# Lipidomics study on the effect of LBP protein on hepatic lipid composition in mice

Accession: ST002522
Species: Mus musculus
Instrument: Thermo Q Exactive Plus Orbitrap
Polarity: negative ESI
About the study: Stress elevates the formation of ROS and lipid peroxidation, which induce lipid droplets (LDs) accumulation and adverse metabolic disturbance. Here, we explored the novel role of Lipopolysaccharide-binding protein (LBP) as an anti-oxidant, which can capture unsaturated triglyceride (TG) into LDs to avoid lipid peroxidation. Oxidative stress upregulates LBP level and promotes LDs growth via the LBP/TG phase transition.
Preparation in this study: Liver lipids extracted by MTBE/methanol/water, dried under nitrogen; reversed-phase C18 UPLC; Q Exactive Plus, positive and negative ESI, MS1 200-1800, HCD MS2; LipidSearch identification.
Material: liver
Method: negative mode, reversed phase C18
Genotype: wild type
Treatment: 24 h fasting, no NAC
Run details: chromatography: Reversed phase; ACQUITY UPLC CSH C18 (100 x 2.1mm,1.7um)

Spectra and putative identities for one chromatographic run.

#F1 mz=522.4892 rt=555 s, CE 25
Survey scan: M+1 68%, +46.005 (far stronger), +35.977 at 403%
#1 pic 522.489 / 100 [C33H64NO3- (precursor)]
#2 pic 492.478 / 14 [C32H62NO2- (CH2O lost)]
#3 pic 490.463 / 8 [C32H60NO2- (CH4O lost)]
#4 pic 474.468 / 5 [C32H60NO- (CH4O2 lost)]
#5 pic 296.259 / 8 [C18H34NO2-]
#6 pic 280.264 / 44 [C18H34NO-]
#7 pic 266.249 / 2 [C17H32NO-]
#8 pic 255.232 / 9 [C16H31O2-]
#9 pic 254.249 / 13 [C16H32NO-]
#10 pic 252.232 / 2 [C16H30NO-]
#11 pic 249.222 / 12 [C17H29O-]
#12 pic 237.222 / 10 [C16H29O-]
#13 pic 223.206 / 14 [C15H27O-]
Annotation: Composition C33H64NO3-; not identified further. Likely class: Sphingolipids.

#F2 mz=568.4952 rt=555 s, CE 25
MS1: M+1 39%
#1 pic 522.580 / 5
#2 pic 522.489 / 100 [C33H64NO3- (CH2O2 lost)]
#3 pic 301.228 / 12
#4 pic 280.264 / 12 [C18H34NO-]
#5 pic 249.222 / 5 [C17H29O-]
Annotation: Composition C34H66NO5-; not identified further. Likely class: Sphingolipids.

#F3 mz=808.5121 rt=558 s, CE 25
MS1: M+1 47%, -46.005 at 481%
#1 pic 808.515 / 5 [C42H76NNaO10P- (precursor)]
#2 pic 740.524 / 51 [C41H75NO8P- (CHNaO2 lost)]
#3 pic 478.295 / 6 [C23H45NO7P-]
#4 pic 281.249 / 34 [C18H33O2-]
#5 pic 279.233 / 100 [C18H31O2-]
Annotation: Composition C42H76NNaO10P-; not identified further. Another ion of the same compound would help confirm this.

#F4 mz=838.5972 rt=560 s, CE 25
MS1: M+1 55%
#1 pic 778.576 / 80 [C45H81NO7P- (C2H4O2 lost)]
#2 pic 492.346 / 14 [C25H51NO6P-]
#3 pic 474.335 / 4 [C25H49NO5P-]
#4 pic 329.249 / 24 [C22H33O2-]
#5 pic 303.233 / 100 [C20H31O2-]
#6 pic 259.243 / 6 [C19H31-]
Annotation: Likely formula C46H84NO7P ([M+HCOO]-, ion C47H85NO9P-). Likely class: Glycerophospholipids.

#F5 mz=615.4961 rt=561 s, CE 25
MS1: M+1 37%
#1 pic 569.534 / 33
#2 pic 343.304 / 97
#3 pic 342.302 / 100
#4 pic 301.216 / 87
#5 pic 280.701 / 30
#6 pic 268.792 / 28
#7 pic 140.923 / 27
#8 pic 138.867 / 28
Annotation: Not annotated.

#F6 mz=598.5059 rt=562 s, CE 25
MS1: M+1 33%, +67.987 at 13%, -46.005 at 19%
#1 pic 552.500 / 100 [C34H66NO4- (CH2O2 lost)]
Annotation: Composition C35H68NO6-; not identified further. Likely class: Sphingolipids.

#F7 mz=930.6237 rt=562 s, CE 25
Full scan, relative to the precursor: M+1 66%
#1 pic 870.604 / 67 [C51H85NO8P- (C2H4O2 lost)]
#2 pic 745.467 / 5
#3 pic 584.372 / 9 [C31H55NO7P-]
#4 pic 359.297 / 38
#5 pic 303.233 / 100 [C20H31O2-]
#6 pic 301.241 / 18 [C20H31NO-•]
#7 pic 301.198 / 13
#8 pic 280.047 / 7 [C12H10NO7-]
#9 pic 259.241 / 7
#10 pic 165.960 / 5
#11 pic 158.977 / 5
#12 pic 144.915 / 5
#13 pic 117.041 / 5
Annotation: Level 3: PC 20:4_24:4 | C52H88NO8P | [M+HCOO]-. Chain lengths come from the fragments; sn-positions and double-bond positions are open.

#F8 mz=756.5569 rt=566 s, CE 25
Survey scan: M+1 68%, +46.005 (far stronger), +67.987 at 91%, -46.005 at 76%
#1 pic 756.556 / 26 [C42H79NO8P- (precursor)]
#2 pic 494.324 / 4 [C24H49NO7P-]
#3 pic 301.212 / 5
#4 pic 279.233 / 100 [C18H31O2-]
#5 pic 269.249 / 31 [C17H33O2-]
Annotation: Composition C42H79NO8P-; not identified further. Likely class: Glycerophospholipids.

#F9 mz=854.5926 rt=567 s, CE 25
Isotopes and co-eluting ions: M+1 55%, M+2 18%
#1 pic 794.571 / 61 [C45H81NO8P- (C2H4O2 lost)]
#2 pic 480.309 / 8 [C23H47NO7P-]
#3 pic 331.264 / 100 [C22H35O2-]
#4 pic 255.233 / 35 [C16H31O2-]
Annotation: phosphatidylcholine; PC 16:0_22:4; C46H84NO8P; [M+HCOO]-.

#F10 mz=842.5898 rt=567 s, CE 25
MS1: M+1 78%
#1 pic 782.569 / 75 [C44H81NO8P- (C2H4O2 lost)]
#2 pic 520.340 / 6 [C26H51NO7P-]
#3 pic 305.246 / 9
#4 pic 301.247 / 4
#5 pic 301.205 / 8
#6 pic 295.263 / 38 [C19H35O2-]
#7 pic 293.248 / 5 [C19H33O2-]
#8 pic 279.233 / 100 [C18H31O2-]
Annotation: phosphatidylcholine; PC 18:2_19:1; C45H84NO8P; [M+HCOO]-.

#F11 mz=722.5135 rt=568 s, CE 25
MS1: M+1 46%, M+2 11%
#1 pic 722.514 / 26 [C41H73NO7P- (precursor)]
#2 pic 436.283 / 17 [C21H43NO6P-]
#3 pic 418.273 / 5 [C21H41NO5P-]
#4 pic 303.233 / 100 [C20H31O2-]
#5 pic 259.243 / 7 [C19H31-]
Annotation: Likely formula C41H74NO7P ([M-H]-, ion C41H73NO7P-).

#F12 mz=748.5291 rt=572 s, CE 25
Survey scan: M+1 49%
#1 pic 748.529 / 54 [C43H75NO7P- (precursor)]
#2 pic 462.299 / 10 [C23H45NO6P-]
#3 pic 436.284 / 14 [C21H43NO6P-]
#4 pic 418.273 / 6 [C21H41NO5P-]
#5 pic 329.248 / 100 [C22H33O2-]
#6 pic 303.233 / 71 [C20H31O2-]
#7 pic 285.259 / 7 [C21H33-]
#8 pic 259.243 / 4 [C19H31-]
Annotation: Likely formula C43H76NO7P ([M-H]-, ion C43H75NO7P-). Likely class: Glycerophospholipids.

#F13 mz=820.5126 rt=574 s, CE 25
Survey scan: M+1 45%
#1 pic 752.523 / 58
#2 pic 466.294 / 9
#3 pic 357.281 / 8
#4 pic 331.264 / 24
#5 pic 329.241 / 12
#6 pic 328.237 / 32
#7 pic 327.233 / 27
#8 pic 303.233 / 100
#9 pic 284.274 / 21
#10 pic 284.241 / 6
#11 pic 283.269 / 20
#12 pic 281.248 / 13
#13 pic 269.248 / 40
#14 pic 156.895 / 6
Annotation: Not annotated.

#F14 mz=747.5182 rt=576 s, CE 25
#1 pic 747.518 / 98 [C40H76O10P- (precursor)]
#2 pic 687.546 / 100
#3 pic 436.280 / 5
#4 pic 419.266 / 6
#5 pic 328.238 / 21
#6 pic 327.231 / 26
#7 pic 303.234 / 10 [C20H31O2-]
#8 pic 284.246 / 7
#9 pic 283.264 / 16 [C18H35O2-]
#10 pic 281.249 / 74 [C18H33O2-]
#11 pic 255.233 / 30 [C16H31O2-]
#12 pic 168.043 / 8
#13 pic 152.995 / 14 [C3H6O5P-]
#14 pic 78.958 / 6
Annotation: Level 3: PG 16:0_18:1 | C40H77O10P | [M-H]-.

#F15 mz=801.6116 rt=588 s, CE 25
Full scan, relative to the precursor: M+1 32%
#1 pic 741.592 / 100 [C42H82N2O6P- (C2H4O2 lost)]
#2 pic 168.042 / 10 [C4H11NO4P-]
Annotation: Level 3: SM 38:2;O2 | C43H85N2O6P | [M+HCOO]-.

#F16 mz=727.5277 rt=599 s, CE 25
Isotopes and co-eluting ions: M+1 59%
#1 pic 727.528 / 26 [C41H76O8P- (precursor)]
#2 pic 301.242 / 4
#3 pic 283.264 / 29 [C18H35O2-]
#4 pic 281.247 / 7
#5 pic 280.236 / 5
#6 pic 279.233 / 100 [C18H31O2-]
Annotation: C41H77O8P, seen as [M-H]-: *OCC(COP(=O)(O)OCC)O* with * = 2 chains, 36:2 in total.

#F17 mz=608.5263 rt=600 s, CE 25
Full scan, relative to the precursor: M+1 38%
#1 pic 562.521 / 100 [C36H68NO3- (CH2O2 lost)]
#2 pic 532.507 / 7
#3 pic 308.295 / 8 [C20H38NO-]
#4 pic 306.281 / 6 [C20H36NO-]
Annotation: Composition C37H70NO5-; not identified further.

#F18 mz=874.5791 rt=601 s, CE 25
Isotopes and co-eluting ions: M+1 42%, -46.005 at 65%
#1 pic 874.582 / 66 [C46H85NO12P- (precursor)]
#2 pic 742.539 / 56 [C41H77NO8P-]
#3 pic 480.310 / 4
#4 pic 419.258 / 7 [C28H35O3-]
#5 pic 283.264 / 36 [C18H35O2-]
#6 pic 279.233 / 100 [C18H31O2-]
#7 pic 152.995 / 5 [C3H6O5P-]
#8 pic 89.023 / 5
#9 pic 88.003 / 9
Annotation: Composition C46H85NO12P-; not identified further.

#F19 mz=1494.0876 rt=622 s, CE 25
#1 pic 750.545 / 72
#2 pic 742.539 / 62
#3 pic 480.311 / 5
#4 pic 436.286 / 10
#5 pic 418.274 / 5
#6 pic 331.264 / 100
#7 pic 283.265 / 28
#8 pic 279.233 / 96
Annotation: Unknown.

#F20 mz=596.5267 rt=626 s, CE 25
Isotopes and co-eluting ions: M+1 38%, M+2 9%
#1 pic 550.521 / 100 [C35H68NO3- (CH2O2 lost)]
#2 pic 520.511 / 9 [C34H66NO2- (C2H4O3 lost)]
#3 pic 301.234 / 6
#4 pic 294.280 / 11 [C19H36NO-]
Annotation: Composition C36H70NO5-; not identified further. Likely class: Sphingolipids.
